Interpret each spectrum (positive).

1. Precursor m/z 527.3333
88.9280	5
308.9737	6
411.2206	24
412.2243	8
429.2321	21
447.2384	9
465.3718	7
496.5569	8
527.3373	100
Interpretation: No confident match or formula. Elutes at 269 s.

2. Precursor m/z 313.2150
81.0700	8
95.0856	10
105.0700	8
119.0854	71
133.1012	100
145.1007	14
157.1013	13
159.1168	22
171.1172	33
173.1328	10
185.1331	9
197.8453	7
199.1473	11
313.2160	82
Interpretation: Ion formula C21H29O2+; adduct and structure open. Confidence 0.95. Elutes at 259 s.
Annotated peaks: 81.0700 = C6H9+ | 95.0856 = C7H11+ | 105.0700 = C8H9+ | 119.0854 = C9H11+ (loss of C12H18O2) | 133.1012 = C10H13+ (loss of C11H16O2) | 145.1007 = C11H13+ (loss of C10H16O2) | 157.1013 = C12H13+ (loss of C9H16O2) | 159.1168 = C12H15+ (loss of C9H14O2) | 171.1172 = C13H15+ (loss of C8H14O2) | 173.1328 = C13H17+ (loss of C8H12O2) | 185.1331 = C14H17+ (loss of C7H12O2) | 199.1473 = C15H19+ (loss of C6H10O2) | 313.2160 = precursor

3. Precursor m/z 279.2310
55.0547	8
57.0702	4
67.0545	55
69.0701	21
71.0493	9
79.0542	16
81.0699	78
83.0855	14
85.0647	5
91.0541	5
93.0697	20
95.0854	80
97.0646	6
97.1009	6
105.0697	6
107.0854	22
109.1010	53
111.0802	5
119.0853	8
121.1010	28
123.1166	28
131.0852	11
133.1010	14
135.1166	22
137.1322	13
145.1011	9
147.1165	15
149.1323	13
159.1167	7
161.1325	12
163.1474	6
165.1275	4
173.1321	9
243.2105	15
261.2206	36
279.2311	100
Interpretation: Ion formula C18H31O2+; adduct and structure open. Class: Fatty Acyls. Confidence 1.00. Elutes at 261 s.
Annotated peaks: 55.0547 = C4H7+ | 57.0702 = C4H9+ | 67.0545 = C5H7+ | 69.0701 = C5H9+ | 71.0493 = C4H7O+ | 79.0542 = C6H7+ | 81.0699 = C6H9+ (loss of C12H22O2) | 83.0855 = C6H11+ (loss of C12H20O2) | 85.0647 = C5H9O+ (loss of C13H22O) | 91.0541 = C7H7+ (loss of C11H24O2) | 93.0697 = C7H9+ (loss of C11H22O2) | 95.0854 = C7H11+ (loss of C11H20O2) | 97.0646 = C6H9O+ (loss of C12H22O) | 97.1009 = C7H13+ (loss of C11H18O2) | 105.0697 = C8H9+ (loss of C10H22O2) | 107.0854 = C8H11+ (loss of C10H20O2) | 109.1010 = C8H13+ (loss of C10H18O2) | 111.0802 = C7H11O+ (loss of C11H20O) | 119.0853 = C9H11+ (loss of C9H20O2) | 121.1010 = C9H13+ (loss of C9H18O2) | 123.1166 = C9H15+ (loss of C9H16O2) | 131.0852 = C10H11+ (loss of C8H20O2) | 133.1010 = C10H13+ (loss of C8H18O2) | 135.1166 = C10H15+ (loss of C8H16O2) | 137.1322 = C10H17+ (loss of C8H14O2) | 145.1011 = C11H13+ (loss of C7H18O2) | 147.1165 = C11H15+ (loss of C7H16O2) | 149.1323 = C11H17+ (loss of C7H14O2) | 161.1325 = C12H17+ (loss of C6H14O2) | 163.1474 = C12H19+ (loss of C6H12O2) | 165.1275 = C11H17O+ (loss of C7H14O) | 243.2105 = C18H27+ (loss of 2 H2O) | 261.2206 = C18H29O+ (loss of H2O) | 279.2311 = precursor

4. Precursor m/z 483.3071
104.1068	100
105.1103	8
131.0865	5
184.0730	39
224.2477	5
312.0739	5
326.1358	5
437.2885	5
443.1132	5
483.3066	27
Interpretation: Unknown. Elutes at 270 s.

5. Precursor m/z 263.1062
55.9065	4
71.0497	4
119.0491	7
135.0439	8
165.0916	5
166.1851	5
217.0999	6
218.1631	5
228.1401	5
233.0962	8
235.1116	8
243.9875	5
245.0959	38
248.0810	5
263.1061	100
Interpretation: Ion formula C18H15O2+; adduct and structure open. Confidence 0.99. Elutes at 256 s.
Annotated peaks: 71.0497 = C4H7O+ (loss of C14H8O) | 119.0491 = C8H7O+ (loss of C10H8O) | 135.0439 = C8H7O2+ (loss of C10H8) | 217.0999 = C17H13+ (loss of CH2O2) | 233.0962 = C17H13O+ (loss of CH2O) | 235.1116 = C17H15O+ (loss of CO) | 245.0959 = C18H13O+ (loss of H2O) | 263.1061 = precursor

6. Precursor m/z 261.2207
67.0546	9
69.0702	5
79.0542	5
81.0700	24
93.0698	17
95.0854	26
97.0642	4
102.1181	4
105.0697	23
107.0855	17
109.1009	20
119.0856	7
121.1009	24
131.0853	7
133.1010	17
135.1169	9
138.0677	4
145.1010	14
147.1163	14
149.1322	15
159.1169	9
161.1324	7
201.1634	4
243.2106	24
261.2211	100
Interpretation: Ion formula C18H29O+; adduct and structure open. Confidence 1.00. Elutes at 262 s.
Annotated peaks: 67.0546 = C5H7+ (loss of C13H22O) | 69.0702 = C5H9+ (loss of C13H20O) | 79.0542 = C6H7+ (loss of C12H22O) | 81.0700 = C6H9+ (loss of C12H20O) | 93.0698 = C7H9+ (loss of C11H20O) | 95.0854 = C7H11+ (loss of C11H18O) | 97.0642 = C6H9O+ (loss of C12H20) | 105.0697 = C8H9+ (loss of C10H20O) | 107.0855 = C8H11+ (loss of C10H18O) | 109.1009 = C8H13+ (loss of C10H16O) | 119.0856 = C9H11+ (loss of C9H18O) | 121.1009 = C9H13+ (loss of C9H16O) | 131.0853 = C10H11+ (loss of C8H18O) | 133.1010 = C10H13+ (loss of C8H16O) | 135.1169 = C10H15+ (loss of C8H14O) | 145.1010 = C11H13+ (loss of C7H16O) | 147.1163 = C11H15+ (loss of C7H14O) | 149.1322 = C11H17+ (loss of C7H12O) | 159.1169 = C12H15+ (loss of C6H14O) | 161.1324 = C12H17+ (loss of C6H12O) | 201.1634 = C15H21+ (loss of C3H8O) | 243.2106 = C18H27+ (loss of H2O) | 261.2211 = precursor

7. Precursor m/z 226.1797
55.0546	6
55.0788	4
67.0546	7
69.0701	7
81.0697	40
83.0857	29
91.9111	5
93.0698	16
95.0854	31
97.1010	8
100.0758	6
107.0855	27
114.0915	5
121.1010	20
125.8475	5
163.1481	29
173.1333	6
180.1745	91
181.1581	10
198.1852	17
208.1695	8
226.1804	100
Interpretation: Ion formula C13H24NO2+; adduct and structure open. Confidence 1.00. Elutes at 260 s.
Annotated peaks: 55.0546 = C4H7+ (loss of C9H17NO2) | 67.0546 = C5H7+ (loss of C8H17NO2) | 69.0701 = C5H9+ (loss of C8H15NO2) | 81.0697 = C6H9+ (loss of C7H15NO2) | 83.0857 = C6H11+ (loss of C7H13NO2) | 93.0698 = C7H9+ (loss of C6H15NO2) | 95.0854 = C7H11+ (loss of C6H13NO2) | 97.1010 = C7H13+ (loss of C6H11NO2) | 100.0758 = C5H10NO+ (loss of C8H14O) | 107.0855 = C8H11+ (loss of C5H13NO2) | 114.0915 = C6H12NO+ (loss of C7H12O) | 121.1010 = C9H13+ (loss of C4H11NO2) | 163.1481 = C12H19+ (loss of CH5NO2) | 180.1745 = C12H22N+ (loss of CH2O2) | 181.1581 = C12H21O+ (loss of CH3NO) | 198.1852 = C12H24NO+ (loss of CO) | 208.1695 = C13H22NO+ (loss of H2O) | 226.1804 = precursor

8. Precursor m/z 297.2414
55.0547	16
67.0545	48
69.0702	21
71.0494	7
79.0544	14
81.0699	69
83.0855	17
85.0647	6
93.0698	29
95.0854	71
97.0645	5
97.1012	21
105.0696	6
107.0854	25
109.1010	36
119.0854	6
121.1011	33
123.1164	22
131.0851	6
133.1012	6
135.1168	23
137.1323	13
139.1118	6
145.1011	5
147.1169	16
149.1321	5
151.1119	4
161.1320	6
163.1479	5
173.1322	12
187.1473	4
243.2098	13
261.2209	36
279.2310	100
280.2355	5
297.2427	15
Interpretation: Ion formula C18H33O3+; adduct and structure open. Confidence 1.00. Elutes at 261 s.
Annotated peaks: 55.0547 = C4H7+ | 67.0545 = C5H7+ | 69.0702 = C5H9+ | 71.0494 = C4H7O+ | 79.0544 = C6H7+ | 81.0699 = C6H9+ | 83.0855 = C6H11+ | 85.0647 = C5H9O+ | 93.0698 = C7H9+ | 95.0854 = C7H11+ | 97.0645 = C6H9O+ | 97.1012 = C7H13+ | 105.0696 = C8H9+ (loss of C10H24O3) | 107.0854 = C8H11+ (loss of C10H22O3) | 109.1010 = C8H13+ (loss of C10H20O3) | 119.0854 = C9H11+ (loss of C9H22O3) | 121.1011 = C9H13+ (loss of C9H20O3) | 123.1164 = C9H15+ (loss of C9H18O3) | 131.0851 = C10H11+ (loss of C8H22O3) | 133.1012 = C10H13+ (loss of C8H20O3) | 135.1168 = C10H15+ (loss of C8H18O3) | 137.1323 = C10H17+ (loss of C8H16O3) | 139.1118 = C9H15O+ (loss of C9H18O2) | 145.1011 = C11H13+ (loss of C7H20O3) | 147.1169 = C11H15+ (loss of C7H18O3) | 149.1321 = C11H17+ (loss of C7H16O3) | 151.1119 = C10H15O+ (loss of C8H18O2) | 161.1320 = C12H17+ (loss of C6H16O3) | 163.1479 = C12H19+ (loss of C6H14O3) | 243.2098 = C18H27+ (loss of 3 H2O) | 261.2209 = C18H29O+ (loss of 2 H2O) | 279.2310 = C18H31O2+ (loss of H2O) | 297.2427 = precursor

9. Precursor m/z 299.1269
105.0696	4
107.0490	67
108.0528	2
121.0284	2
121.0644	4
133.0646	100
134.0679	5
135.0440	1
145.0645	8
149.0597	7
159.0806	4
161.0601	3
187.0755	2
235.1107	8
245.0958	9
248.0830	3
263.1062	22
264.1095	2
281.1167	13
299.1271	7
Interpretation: Putatively Enterolactone (C18H18O4, [M+H]+): O=C1OCC(Cc2cccc(O)c2)C1Cc1cccc(O)c1. (Furanoid lignans). Elutes at 255 s.
Annotated peaks: 105.0696 = C8H9+ (loss of C10H10O4) | 107.0490 = C7H7O+ from *Cc1cccc(O)c1 | 121.0284 = C7H5O2+ (loss of C11H14O2) | 121.0644 = C8H9O+ (loss of C10H10O3) | 133.0646 = C9H9O+ (loss of C9H10O3) | 135.0440 = C8H7O2+ (loss of C10H12O2) | 145.0645 = C10H9O+ (loss of C8H10O3) | 149.0597 = C9H9O2+ (loss of C9H10O2) | 159.0806 = C11H11O+ (loss of C7H8O3) | 161.0601 = C10H9O2+ (loss of C8H10O2) | 187.0755 = C12H11O2+ (loss of C6H8O2) | 235.1107 = C17H15O+ (loss of CH2O2 + H2O) | 245.0958 = C18H13O+ (loss of 3 H2O) | 263.1062 = C18H15O2+ (loss of 2 H2O) | 281.1167 = C18H17O3+ (loss of H2O) | 299.1271 = precursor

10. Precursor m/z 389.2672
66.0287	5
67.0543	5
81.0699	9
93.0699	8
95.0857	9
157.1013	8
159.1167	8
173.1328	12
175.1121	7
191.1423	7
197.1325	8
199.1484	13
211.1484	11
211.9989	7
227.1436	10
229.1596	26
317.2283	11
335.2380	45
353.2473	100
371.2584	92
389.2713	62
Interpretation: [M+H]+ of C24H36O4; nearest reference CC(CCC(=O)O)C1CCC2C3C(=O)CC4CC(=O)CCC4(C)C3CCC12C, or a close isomer. Elutes at 261 s.
Annotated peaks: 81.0699 = C6H9+ | 93.0699 = C7H9+ | 95.0857 = C7H11+ | 157.1013 = C12H13+ | 159.1167 = C12H15+ | 173.1328 = C13H17+ | 175.1121 = C12H15O+ | 191.1423 = C13H19O+ (loss of C11H18O3) | 197.1325 = C15H17+ (loss of C9H20O4) | 199.1484 = C15H19+ (loss of C9H18O4) | 211.1484 = C16H19+ (loss of C8H18O4) | 227.1436 = C16H19O+ (loss of C8H18O3) | 335.2380 = C24H31O+ (loss of 3 H2O) | 353.2473 = C24H33O2+ (loss of 2 H2O) | 371.2584 = C24H35O3+ (loss of H2O) | 389.2713 = precursor

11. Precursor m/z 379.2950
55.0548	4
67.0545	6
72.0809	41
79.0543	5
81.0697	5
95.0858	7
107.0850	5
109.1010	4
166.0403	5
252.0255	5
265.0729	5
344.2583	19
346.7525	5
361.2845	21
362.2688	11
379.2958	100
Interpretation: Ion C22H39N2O3+, likely [M+H]+ of C22H38N2O3; structure open. Confidence 0.78. Elutes at 269 s.
Annotated peaks: 55.0548 = C4H7+ | 67.0545 = C5H7+ | 72.0809 = C4H10N+ | 79.0543 = C6H7+ | 81.0697 = C6H9+ | 95.0858 = C7H11+ | 107.0850 = C8H11+ | 109.1010 = C8H13+ | 344.2583 = C22H34NO2+ (loss of H2O + NH3) | 361.2845 = C22H37N2O2+ (loss of H2O) | 362.2688 = C22H36NO3+ (loss of NH3) | 379.2958 = precursor

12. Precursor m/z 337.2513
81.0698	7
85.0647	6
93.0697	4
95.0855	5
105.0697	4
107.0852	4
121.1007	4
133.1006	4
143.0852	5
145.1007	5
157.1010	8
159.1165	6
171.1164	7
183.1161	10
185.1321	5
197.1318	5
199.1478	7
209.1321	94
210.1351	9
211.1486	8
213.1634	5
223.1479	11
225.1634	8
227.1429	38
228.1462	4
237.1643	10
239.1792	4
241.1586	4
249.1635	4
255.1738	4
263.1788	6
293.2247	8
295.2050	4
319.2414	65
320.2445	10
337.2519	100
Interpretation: Ion formula probably C24H33O+. May be an in-source fragment. Confidence 0.84. Elutes at 257 s.
Annotated peaks: 81.0698 = C6H9+ | 85.0647 = C5H9O+ | 93.0697 = C7H9+ | 95.0855 = C7H11+ | 105.0697 = C8H9+ | 107.0852 = C8H11+ | 121.1007 = C9H13+ | 133.1006 = C10H13+ | 143.0852 = C11H11+ (loss of C13H22O) | 145.1007 = C11H13+ (loss of C13H20O) | 157.1010 = C12H13+ (loss of C12H20O) | 159.1165 = C12H15+ (loss of C12H18O) | 171.1164 = C13H15+ (loss of C11H18O) | 183.1161 = C14H15+ (loss of C10H18O) | 185.1321 = C14H17+ (loss of C10H16O) | 197.1318 = C15H17+ (loss of C9H16O) | 199.1478 = C15H19+ (loss of C9H14O) | 209.1321 = C16H17+ (loss of C8H16O) | 211.1486 = C16H19+ (loss of C8H14O) | 213.1634 = C16H21+ (loss of C8H12O) | 223.1479 = C17H19+ (loss of C7H14O) | 225.1634 = C17H21+ (loss of C7H12O) | 227.1429 = C16H19O+ (loss of C8H14) | 237.1643 = C18H21+ (loss of C6H12O) | 239.1792 = C18H23+ (loss of C6H10O) | 241.1586 = C17H21O+ (loss of C7H12) | 249.1635 = C19H21+ (loss of C5H12O) | 255.1738 = C18H23O+ (loss of C6H10) | 263.1788 = C20H23+ (loss of C4H10O) | 293.2247 = C22H29+ (loss of C2H4O) | 295.2050 = C21H27O+ (loss of C3H6) | 319.2414 = C24H31+ (loss of H2O) | 337.2519 = precursor

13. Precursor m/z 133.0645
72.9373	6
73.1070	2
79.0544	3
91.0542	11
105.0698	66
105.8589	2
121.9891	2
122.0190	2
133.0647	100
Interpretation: Ion formula C9H9O+; adduct and structure open. Confidence 1.00. Elutes at 255 s.
Annotated peaks: 79.0544 = C6H7+ (loss of C3H2O) | 91.0542 = C7H7+ (loss of C2H2O) | 105.0698 = C8H9+ (loss of CO) | 133.0647 = precursor

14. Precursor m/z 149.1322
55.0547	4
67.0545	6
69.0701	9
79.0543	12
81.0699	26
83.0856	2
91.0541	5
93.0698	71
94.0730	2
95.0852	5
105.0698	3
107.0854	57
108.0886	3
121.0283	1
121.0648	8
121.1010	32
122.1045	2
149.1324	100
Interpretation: Ion formula C11H17+; adduct and structure open. Confidence 1.00. Elutes at 265 s.
Annotated peaks: 55.0547 = C4H7+ (loss of C7H10) | 67.0545 = C5H7+ (loss of C6H10) | 69.0701 = C5H9+ (loss of C6H8) | 79.0543 = C6H7+ (loss of C5H10) | 81.0699 = C6H9+ (loss of C5H8) | 91.0541 = C7H7+ (loss of C4H10) | 93.0698 = C7H9+ (loss of C4H8) | 95.0852 = C7H11+ (loss of C4H6) | 105.0698 = C8H9+ (loss of C3H8) | 107.0854 = C8H11+ (loss of C3H6) | 121.1010 = C9H13+ (loss of C2H4) | 149.1324 = precursor

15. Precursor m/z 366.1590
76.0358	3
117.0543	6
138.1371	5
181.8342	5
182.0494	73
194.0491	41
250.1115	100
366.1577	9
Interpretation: Ion C16H24N5O3S+, likely [M+H]+ of C16H23N5O3S; structure open. Class: Purine nucleosides. Confidence 0.94. Elutes at 267 s.
Annotated peaks: 117.0543 = C5H9O3+ | 182.0494 = C6H8N5S+ (loss of C10H16O3) | 194.0491 = C7H8N5S+ (loss of C9H16O3) | 250.1115 = C11H16N5S+ (loss of C5H8O3) | 366.1577 = precursor
Possible structures for C16H23N5O3S [M+H]+ (probability): CSc1nc(NCC=C(C)C)c2ncn(C3CC(O)C(CO)O3)c2n1 (in silico) (19%) | not listed (81%)

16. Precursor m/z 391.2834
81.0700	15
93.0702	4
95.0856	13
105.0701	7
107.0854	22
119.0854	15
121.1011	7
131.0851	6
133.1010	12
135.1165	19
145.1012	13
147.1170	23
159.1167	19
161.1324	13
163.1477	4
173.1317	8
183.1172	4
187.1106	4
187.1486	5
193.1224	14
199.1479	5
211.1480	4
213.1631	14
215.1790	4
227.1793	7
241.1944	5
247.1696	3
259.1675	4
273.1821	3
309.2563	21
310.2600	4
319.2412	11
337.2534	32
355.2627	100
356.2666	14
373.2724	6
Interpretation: Ion formula C24H39O4+; adduct and structure open. Class: Steroids and steroid derivatives. Confidence 1.00. Elutes at 258 s.
Annotated peaks: 81.0700 = C6H9+ | 95.0856 = C7H11+ | 105.0701 = C8H9+ | 107.0854 = C8H11+ | 119.0854 = C9H11+ | 121.1011 = C9H13+ | 131.0851 = C10H11+ | 133.1010 = C10H13+ | 135.1165 = C10H15+ | 145.1012 = C11H13+ | 147.1170 = C11H15+ | 159.1167 = C12H15+ | 161.1324 = C12H17+ | 173.1317 = C13H17+ | 183.1172 = C14H15+ | 187.1106 = C13H15O+ | 187.1486 = C14H19+ | 193.1224 = C12H17O2+ (loss of C12H22O2) | 199.1479 = C15H19+ (loss of C9H20O4) | 213.1631 = C16H21+ (loss of C8H18O4) | 215.1790 = C16H23+ (loss of C8H16O4) | 227.1793 = C17H23+ (loss of C7H16O4) | 241.1944 = C18H25+ (loss of C6H14O4) | 309.2563 = C23H33+ (loss of CH6O4) | 319.2412 = C24H31+ (loss of H8O4) | 337.2534 = C24H33O+ (loss of 3 H2O) | 355.2627 = C24H35O2+ (loss of 2 H2O) | 373.2724 = C24H37O3+ (loss of H2O)

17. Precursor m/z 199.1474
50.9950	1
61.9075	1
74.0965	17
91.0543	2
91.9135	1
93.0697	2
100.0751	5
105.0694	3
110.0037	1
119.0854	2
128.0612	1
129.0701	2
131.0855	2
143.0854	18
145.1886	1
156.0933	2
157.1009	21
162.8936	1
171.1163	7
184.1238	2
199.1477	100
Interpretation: Ion formula C15H19+; adduct and structure open. Confidence 1.00. Elutes at 270 s.
Annotated peaks: 91.0543 = C7H7+ (loss of C8H12) | 93.0697 = C7H9+ (loss of C8H10) | 105.0694 = C8H9+ (loss of C7H10) | 119.0854 = C9H11+ (loss of C6H8) | 129.0701 = C10H9+ (loss of C5H10) | 131.0855 = C10H11+ (loss of C5H8) | 143.0854 = C11H11+ (loss of C4H8) | 157.1009 = C12H13+ (loss of C3H6) | 171.1163 = C13H15+ (loss of C2H4) | 199.1477 = precursor

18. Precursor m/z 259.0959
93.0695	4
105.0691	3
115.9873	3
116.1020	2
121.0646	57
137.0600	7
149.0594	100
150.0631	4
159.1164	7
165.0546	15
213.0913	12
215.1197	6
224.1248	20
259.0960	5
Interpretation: Ion formula C15H15O4+; adduct and structure open. Class: Stilbenes. Confidence 1.00. Elutes at 267 s.
Annotated peaks: 93.0695 = C7H9+ (loss of C8H6O4) | 121.0646 = C8H9O+ (loss of C7H6O3) | 137.0600 = C8H9O2+ (loss of C7H6O2) | 149.0594 = C9H9O2+ (loss of C6H6O2) | 159.1164 = C12H15+ (loss of C3O4) | 165.0546 = C9H9O3+ (loss of C6H6O) | 213.0913 = C14H13O2+ (loss of CH2O2) | 259.0960 = precursor

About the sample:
Source: Mus musculus
Instrument: Q Exactive
Treatment: BBS (control)
Material: stool
Latitude and longitude as deposited: 42.06 N, 87.67 W
Extract: methanol-water (1:1)
Time: surgery
Sleep: sleep deprivation
Method: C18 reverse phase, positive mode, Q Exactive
Strain: C57BL/6N
Dataset: ONR Primary - Stool
Tags: sleep, GNPS, ONR, Stool, Metabolomics
